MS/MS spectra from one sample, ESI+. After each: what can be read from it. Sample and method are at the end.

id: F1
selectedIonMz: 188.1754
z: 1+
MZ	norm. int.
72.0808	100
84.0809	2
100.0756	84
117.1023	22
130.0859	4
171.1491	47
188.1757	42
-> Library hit: N1-Acetylspermidine; C9H21N3O; [M+H]+; CC(=O)NCCCNCCCCN. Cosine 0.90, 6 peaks. Elutes at 36 s.
Annotated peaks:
- 188.1757 = C9H22N3O+ precursor
- 171.1491 = C9H19N2O+
- 117.1023 = C5H13N2O+ (piece *NCCCNC(C)=O)
- 100.0756 = C5H10NO+ (piece *CCCNC(C)=O)
- 84.0809 = C5H10N+
- 72.0808 = C4H10N+ (piece *CCCCN)

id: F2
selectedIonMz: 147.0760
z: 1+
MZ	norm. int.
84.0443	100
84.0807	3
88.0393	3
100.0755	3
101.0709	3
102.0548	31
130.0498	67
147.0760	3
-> [M+H]+ of Glutamine (C5H10N2O3); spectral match. NC(=O)CCC(N)C(=O)O. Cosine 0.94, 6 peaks. Elutes at 38 s.
Annotated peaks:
- 147.0760 = C5H11N2O3+ precursor
- 130.0498 = C5H8NO3+
- 102.0548 = C4H8NO2+
- 101.0709 = C4H9N2O+
- 84.0443 = C4H6NO+

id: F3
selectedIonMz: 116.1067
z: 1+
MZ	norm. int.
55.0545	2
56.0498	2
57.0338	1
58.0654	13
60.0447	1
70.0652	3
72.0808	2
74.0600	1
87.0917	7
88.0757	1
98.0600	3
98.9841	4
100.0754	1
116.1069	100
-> Ion formula C6H14NO+; adduct and structure open. Elutes at 39 s.
Annotated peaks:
- 116.1069 = C6H14NO+ precursor
- 100.0754 = C5H10NO+
- 88.0757 = C4H10NO+
- 74.0600 = C3H8NO+
- 72.0808 = C4H10N+
- 70.0652 = C4H8N+
- 60.0447 = C2H6NO+
- 58.0654 = C3H8N+
- 57.0338 = C3H5O+
- 56.0498 = C3H6N+
- 55.0545 = C4H7+

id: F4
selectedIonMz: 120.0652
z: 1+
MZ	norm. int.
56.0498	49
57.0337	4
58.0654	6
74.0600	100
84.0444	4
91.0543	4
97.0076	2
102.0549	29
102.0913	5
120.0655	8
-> C4H10NO3+; most likely C4H9NO3 as [M+H]+. No structure assigned. Likely class: Carboxylic acids and derivatives. Elutes at 39 s.
Chance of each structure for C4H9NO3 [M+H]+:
- threonine, CC(O)C(N)C(=O)O, p=16%
- something else, p=84%
Annotated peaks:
- 120.0655 = C4H10NO3+ precursor
- 102.0549 = C4H8NO2+
- 74.0600 = C3H8NO+
- 58.0654 = C3H8N+
- 56.0498 = C3H6N+

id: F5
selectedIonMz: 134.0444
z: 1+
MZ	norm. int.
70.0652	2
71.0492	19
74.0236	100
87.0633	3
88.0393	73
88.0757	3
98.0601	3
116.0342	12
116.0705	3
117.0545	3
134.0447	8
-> Best structure, with high confidence: Aspartic acid, NC(CC(=O)O)C(=O)O (C4H7NO4, [M+H]+). Likely class: Carboxylic acids and derivatives. Elutes at 38 s.
Chance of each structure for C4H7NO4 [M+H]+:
- Aspartic acid, NC(CC(=O)O)C(=O)O, p=95%
- something else, p=5%
Annotated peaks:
- 134.0447 = C4H8NO4+ precursor
- 116.0342 = C4H6NO3+
- 88.0393 = C3H6NO2+
- 74.0236 = C2H4NO2+

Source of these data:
Source: Nasua nasua
Instrument: Q Exactive
Material: feces
Extract: 50% methanol
Method: LC-MS/MS, Q Exactive, DDA
Data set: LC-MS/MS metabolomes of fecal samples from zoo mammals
